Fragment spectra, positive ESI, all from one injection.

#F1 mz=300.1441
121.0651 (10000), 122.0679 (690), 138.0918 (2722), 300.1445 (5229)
Ion C14H22NO6+, likely [M+H]+ of C14H21NO6; structure open. Retention time: 0.4 min.
Candidates for C14H21NO6 [M+H]+, with the chance of each: NCCc1ccc(OC2OC(CO)C(O)C(O)C2O)cc1 (in silico) 0.15; other 0.85
Annotated peaks: 300.1445 C14H22NO6+ precursor; 138.0918 C8H12NO+; 121.0651 C8H9O+

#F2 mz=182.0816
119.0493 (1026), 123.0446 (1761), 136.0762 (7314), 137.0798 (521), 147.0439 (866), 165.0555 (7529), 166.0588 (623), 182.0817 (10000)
Neutral formula C9H11NO3 ([M+H]+); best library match Tyrosine, SMILES NC(Cc1ccc(O)cc1)C(=O)O. No standard was run, so an isomer is possible. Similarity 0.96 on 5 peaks. Retention time: 0.4 min.
Annotated peaks: 182.0817 C9H12NO3+ precursor; 165.0555 C9H9O3+; 147.0439 C9H7O2+; 136.0762 C8H10NO+; 123.0446 C7H7O2+; 119.0493 C8H7O+

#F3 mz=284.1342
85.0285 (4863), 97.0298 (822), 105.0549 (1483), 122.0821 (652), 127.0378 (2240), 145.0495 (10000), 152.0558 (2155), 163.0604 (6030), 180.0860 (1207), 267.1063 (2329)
Composition C10H22NO8+; not identified further. Retention time: 0.6 min.
Annotated peaks: 163.0604 C6H11O5+; 152.0558 C4H10NO5+; 145.0495 C6H9O4+; 105.0549 C4H9O3+; 85.0285 C4H5O2+

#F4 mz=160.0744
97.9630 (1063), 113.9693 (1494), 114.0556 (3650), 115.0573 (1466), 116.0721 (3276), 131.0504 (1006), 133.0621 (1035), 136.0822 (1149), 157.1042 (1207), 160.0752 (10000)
Not annotated. Retention time: 0.8 min.

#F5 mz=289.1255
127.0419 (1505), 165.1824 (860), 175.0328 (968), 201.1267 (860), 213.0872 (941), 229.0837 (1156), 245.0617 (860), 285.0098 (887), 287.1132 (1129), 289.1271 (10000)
Unassigned. Retention time: 1.0 min.

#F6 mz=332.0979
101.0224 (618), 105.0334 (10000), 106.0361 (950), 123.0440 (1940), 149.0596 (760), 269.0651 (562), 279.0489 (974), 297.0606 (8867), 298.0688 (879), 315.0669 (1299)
Ion C13H18NO9+, likely [M+NH4]+ of C13H14O9; structure open. Retention time: 1.2 min.
Candidates for C13H14O9 [M+NH4]+, with the chance of each: 2-benzoyloxy-3,4,5-trihydroxyhexanedioic acid, O=C(OC(C(=O)O)C(O)C(O)C(O)C(=O)O)c1ccccc1 0.50; O=C(OC(C(O)C(=O)O)C(O)C(O)C(=O)O)c1ccccc1 (in silico) 0.04; other 0.46
Annotated peaks: 297.0606 C13H13O8+; 149.0596 C9H9O2+; 123.0440 C7H7O2+; 105.0334 C7H5O+

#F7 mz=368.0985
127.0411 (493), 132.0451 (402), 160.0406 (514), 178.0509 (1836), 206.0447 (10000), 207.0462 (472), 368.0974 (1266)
Ion C16H18NO9+, likely [M+H]+ of C16H17NO9; structure open. Retention time: 1.3 min.
Candidates for C16H17NO9 [M+H]+, with the chance of each: Xanthurenate-8-O-glucoside, O=C(O)c1cc(O)c2cccc(OC3OC(CO)C(O)C(O)C3O)c2n1 0.16; other 0.84
Annotated peaks: 368.0974 C16H18NO9+ precursor; 206.0447 C10H8NO4+; 178.0509 C9H8NO3+; 160.0406 C9H6NO2+; 132.0451 C8H6NO+

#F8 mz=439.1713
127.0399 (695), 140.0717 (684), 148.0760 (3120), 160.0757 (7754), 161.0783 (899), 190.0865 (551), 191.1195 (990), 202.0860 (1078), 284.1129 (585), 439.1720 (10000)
Ion C20H27N2O9+, likely [M+H]+ of C20H26N2O9; structure open. Retention time: 1.4 min.
Candidates for C20H26N2O9 [M+H]+, with the chance of each: CNCCc1c[nH]c2ccc(OC3OC(COC(=O)CC(=O)O)C(O)C(O)C3O)cc12 (in silico) 0.18; other 0.82
Annotated peaks: 439.1720 C20H27N2O9+ precursor; 284.1129 C13H18NO6+; 202.0860 C12H12NO2+; 191.1195 C11H15N2O+; 190.0865 C11H12NO2+; 160.0757 C10H10NO+; 148.0760 C9H10NO+; 140.0717 C7H10NO2+; 127.0399 C6H7O3+

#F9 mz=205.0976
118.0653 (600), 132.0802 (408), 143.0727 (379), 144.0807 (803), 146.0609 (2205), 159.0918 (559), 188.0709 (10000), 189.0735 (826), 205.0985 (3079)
Tryptophan, C11H12N2O2, [M+H]+, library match (level 2). SMILES c12ccccc1[nH]cc2CC(N)C(=O)O Ambiguous: O=C(O)CNCc1c[nH]c2ccccc12 fits too. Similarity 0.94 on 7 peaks. Retention time: 1.4 min.
Annotated peaks: 205.0985 C11H13N2O2+ precursor; 188.0709 C11H10NO2+; 159.0918 C10H11N2+; 146.0609 C9H8NO+; 144.0807 C10H10N+; 118.0653 C8H8N+

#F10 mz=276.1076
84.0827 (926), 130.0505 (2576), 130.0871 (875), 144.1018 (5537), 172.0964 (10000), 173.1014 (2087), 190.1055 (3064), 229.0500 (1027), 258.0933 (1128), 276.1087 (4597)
Composition C11H18NO7+; not identified further. Retention time: 1.4 min.
Annotated peaks: 276.1087 C11H18NO7+ precursor; 172.0964 C8H14NO3+; 144.1018 C7H14NO2+; 130.0871 C6H12NO2+; 130.0505 C5H8NO3+

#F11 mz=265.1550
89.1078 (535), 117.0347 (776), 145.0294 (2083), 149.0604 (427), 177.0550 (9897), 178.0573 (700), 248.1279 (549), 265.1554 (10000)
Putatively Feruloylputrescine (C14H20N2O3, [M+H]+): COc1cc(C=CC(=O)NCCCCN)ccc1O. Retention time: 1.5 min.
Annotated peaks: 265.1554 C14H21N2O3+ precursor; 248.1279 C14H18NO3+; 177.0550 C10H9O3+ feruloyl acylium; 149.0604 C9H9O2+ (*C=Cc1ccc(O)c(OC)c1); 145.0294 C9H5O2+; 117.0347 C8H5O+; 89.1078 C4H13N2+ (*NCCCCN)

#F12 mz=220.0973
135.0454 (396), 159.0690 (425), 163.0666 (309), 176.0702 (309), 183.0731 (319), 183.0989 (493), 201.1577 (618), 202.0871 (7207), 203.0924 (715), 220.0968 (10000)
Composition C12H14NO3+; not identified further. Retention time: 1.5 min.
Annotated peaks: 220.0968 C12H14NO3+ precursor; 202.0871 C12H12NO2+; 176.0702 C10H10NO2+; 135.0454 C8H7O2+

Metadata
Organism or sample type: Citrus sinensis
MS platform: maXis 4G
Preparation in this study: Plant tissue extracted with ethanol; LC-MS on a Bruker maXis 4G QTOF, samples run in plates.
Material: Budwood
Strain: Temple
Hlb disease rating: 4
Genotype: rootstock: Cleopatra Mandarin
Study: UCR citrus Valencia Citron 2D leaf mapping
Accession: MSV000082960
